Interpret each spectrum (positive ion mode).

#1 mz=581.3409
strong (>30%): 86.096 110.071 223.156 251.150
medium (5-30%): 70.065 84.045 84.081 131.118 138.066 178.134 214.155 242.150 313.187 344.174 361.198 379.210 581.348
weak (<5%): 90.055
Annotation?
C26H45N8O7+; most likely C26H44N8O7 as [M+H]+. No structure assigned. Likely class: Polypeptides. Estimated probability 0.94. Observed at 2.2 min.
Fragment ions: 70.065: C4H8N+; 84.045: C4H6NO+; 84.081: C5H10N+; 86.096: C5H12N+; 110.071: C5H8N3+; 131.118: C6H15N2O+; 138.066: C6H8N3O+; 178.134: C10H16N3+; 214.155: C10H20N3O2+; 223.156: C11H19N4O+; 242.150: C11H20N3O3+; 251.150: C12H19N4O2+; 313.187: C14H25N4O4+; 581.348: precursor
Candidates for C26H44N8O7 [M+H]+, with the chance of each: CC(C)CC(NC(=O)C(N)Cc1cnc[nH]1)C(=O)NC(CCC(N)=O)C(=O)NC(CC(C)C)C(=O)NC(C)C(=O)O (in silico), p=0.08; CC(C)CC(N)C(=O)NC(Cc1cnc[nH]1)C(=O)NC(CCC(N)=O)C(=O)NC(CC(C)C)C(=O)NC(C)C(=O)O (in silico), p=0.04; not listed, p=0.88

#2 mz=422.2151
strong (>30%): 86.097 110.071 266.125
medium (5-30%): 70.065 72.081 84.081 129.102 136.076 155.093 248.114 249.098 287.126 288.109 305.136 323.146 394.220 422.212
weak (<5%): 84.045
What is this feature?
Ion formula C18H28N7O5+; adduct and structure open. Estimated probability 0.93. Observed at 2.0 min.
Fragment ions: 70.065: C4H8N+; 72.081: C4H10N+; 84.045: C4H6NO+; 84.081: C5H10N+; 86.097: C5H12N+; 110.071: C5H8N3+; 136.076: C8H10NO+; 155.093: C6H11N4O+; 248.114: C11H14N5O2+ (loss of C7H14N2O3); 249.098: C11H13N4O3+ (loss of C7H15N3O2); 266.125: C11H16N5O3+ (loss of C7H12N2O2); 287.126: C13H15N6O2+ (loss of C5H13NO3); 288.109: C13H14N5O3+ (loss of C5H14N2O2); 305.136: C13H17N6O3+ (loss of C5H11NO2); 323.146: C13H19N6O4+ (loss of C5H9NO); 394.220: C17H28N7O4+ (loss of CO); 422.212: precursor

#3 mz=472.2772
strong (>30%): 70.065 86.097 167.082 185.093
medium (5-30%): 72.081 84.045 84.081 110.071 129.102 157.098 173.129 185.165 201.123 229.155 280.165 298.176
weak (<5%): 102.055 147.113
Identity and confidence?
C21H38N5O7+; most likely C21H37N5O7 as [M+H]+. No structure assigned. Likely class: Polypeptides. Estimated probability 0.98. Observed at 2.1 min.
Fragment ions: 70.065: C4H8N+; 72.081: C4H10N+; 84.045: C4H6NO+; 84.081: C5H10N+; 86.097: C5H12N+; 102.055: C4H8NO2+; 110.071: C5H8N3+; 147.113: C6H15N2O2+; 157.098: C7H13N2O2+; 167.082: C8H11N2O2+; 173.129: C8H17N2O2+; 185.093: C8H13N2O3+; 185.165: C10H21N2O+; 201.123: C9H17N2O3+; 229.155: C11H21N2O3+; 280.165: C14H22N3O3+ (loss of C7H16N2O4); 298.176: C14H24N3O4+ (loss of C7H14N2O3)
Candidates for C21H37N5O7 [M+H]+, with the chance of each: CCC(C)C(NC(=O)C(CO)NC(=O)C1CCCN1)C(=O)NC(C(=O)NCC(=O)O)C(C)C (in silico), p=0.10; CC(C)CC(NC(=O)C(CO)NC(=O)C1CCCN1)C(=O)NC(C(=O)NCC(=O)O)C(C)C (in silico), p=0.03; not listed, p=0.87

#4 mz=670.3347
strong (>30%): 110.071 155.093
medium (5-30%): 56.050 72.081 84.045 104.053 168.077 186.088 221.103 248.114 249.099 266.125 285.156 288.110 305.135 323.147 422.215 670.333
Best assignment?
C28H48N9O8S+; most likely C28H47N9O8S as [M+H]+. No structure assigned. Likely class: Carboxylic acids and derivatives. Estimated probability 0.94. Observed at 2.1 min.
Fragment ions: 56.050: C3H6N+; 72.081: C4H10N+; 84.045: C4H6NO+; 104.053: C4H10NS+; 110.071: C5H8N3+; 155.093: C6H11N4O+; 168.077: C7H10N3O2+; 186.088: C7H12N3O3+; 249.099: C11H13N4O3+; 670.333: precursor
Candidates for C28H47N9O8S [M+H]+, with the chance of each: CSCCC(NC(=O)C(NC(=O)CNC(=O)C(CCC(N)=O)NC(=O)C(N)Cc1cnc[nH]1)C(C)C)C(=O)NC(C(=O)O)C(C)C (in silico), p=0.18; not listed, p=0.82

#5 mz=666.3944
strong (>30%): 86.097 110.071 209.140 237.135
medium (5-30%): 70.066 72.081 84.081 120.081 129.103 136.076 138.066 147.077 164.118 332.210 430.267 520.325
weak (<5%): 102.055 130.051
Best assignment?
C30H52N9O8+; most likely C30H51N9O8 as [M+H]+. No structure assigned. Estimated probability 0.95. Observed at 2.4 min.
Fragment ions: 70.066: C4H8N+; 72.081: C4H10N+; 84.081: C5H10N+; 86.097: C5H12N+; 102.055: C4H8NO2+; 110.071: C5H8N3+; 120.081: C8H10N+; 130.051: C5H8NO3+; 136.076: C8H10NO+; 138.066: C6H8N3O+; 147.077: C5H11N2O3+; 164.118: C9H14N3+; 209.140: C10H17N4O+; 237.135: C11H17N4O2+

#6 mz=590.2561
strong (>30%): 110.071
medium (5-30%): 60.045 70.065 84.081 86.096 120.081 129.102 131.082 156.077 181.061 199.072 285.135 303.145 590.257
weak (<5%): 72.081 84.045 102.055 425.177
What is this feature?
C26H36N7O9+; most likely C26H35N7O9 as [M+H]+. No structure assigned. Likely class: Polypeptides. Estimated probability 0.93. Observed at 2.1 min.
Fragment ions: 60.045: C2H6NO+; 70.065: C4H8N+; 84.081: C5H10N+; 86.096: C5H12N+; 110.071: C5H8N3+; 120.081: C8H10N+; 131.082: C5H11N2O2+; 156.077: C6H10N3O2+; 181.061: C8H9N2O3+; 199.072: C8H11N2O4+; 285.135: C15H17N4O2+; 425.177: C17H25N6O7+ (loss of C9H11NO2); 590.257: precursor
Candidates for C26H35N7O9 [M+H]+, with the chance of each: CC(NC(=O)C(NC(=O)C(N)CC(=O)O)C(C)O)C(=O)NC(Cc1cnc[nH]1)C(=O)NC(Cc1ccccc1)C(=O)O (in silico), p=0.04; CC(NC(=O)C(CCC(=O)O)NC(=O)C(N)CO)C(=O)NC(Cc1cnc[nH]1)C(=O)NC(Cc1ccccc1)C(=O)O (in silico), p=0.03; CC(NC(=O)C(CO)NC(=O)C(N)CCC(=O)O)C(=O)NC(Cc1cnc[nH]1)C(=O)NC(Cc1ccccc1)C(=O)O (in silico), p=0.03; not listed, p=0.90

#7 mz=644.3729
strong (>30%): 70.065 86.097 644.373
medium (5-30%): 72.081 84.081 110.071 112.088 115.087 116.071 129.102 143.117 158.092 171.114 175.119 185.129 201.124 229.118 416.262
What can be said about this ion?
C27H50N9O9+; most likely C27H49N9O9 as [M+H]+. No structure assigned. Estimated probability 0.97. Observed at 2.2 min.
Fragment ions: 70.065: C4H8N+; 72.081: C4H10N+; 84.081: C5H10N+; 86.097: C5H12N+; 110.071: C5H8N3+; 112.088: C5H10N3+; 115.087: C5H11N2O+; 116.071: C5H10NO2+; 158.092: C6H12N3O2+; 175.119: C6H15N4O2+; 185.129: C9H17N2O2+; 201.124: C9H17N2O3+; 229.118: C10H17N2O4+; 644.373: precursor

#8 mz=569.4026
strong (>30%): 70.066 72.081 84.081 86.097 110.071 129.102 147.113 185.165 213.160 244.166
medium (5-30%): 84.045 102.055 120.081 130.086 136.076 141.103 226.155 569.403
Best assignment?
C28H53N6O6+; most likely C28H52N6O6 as [M+H]+. No structure assigned. Likely class: Polypeptides. Estimated probability 0.98. Observed at 2.4 min.
Fragment ions: 70.066: C4H8N+; 72.081: C4H10N+; 84.045: C4H6NO+; 84.081: C5H10N+; 86.097: C5H12N+; 102.055: C4H8NO2+; 110.071: C5H8N3+; 120.081: C8H10N+; 130.086: C6H12NO2+; 136.076: C8H10NO+; 141.103: C7H13N2O+; 147.113: C6H15N2O2+; 185.165: C10H21N2O+; 213.160: C11H21N2O2+; 226.155: C11H20N3O2+; 244.166: C11H22N3O3+; 569.403: precursor

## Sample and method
Species: Mus musculus
Instrument: Q Exactive
Extract: methanol-water (1:1)
Method: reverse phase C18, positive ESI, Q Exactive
Project: ABX 3D Mouse Plates 1-16
Repository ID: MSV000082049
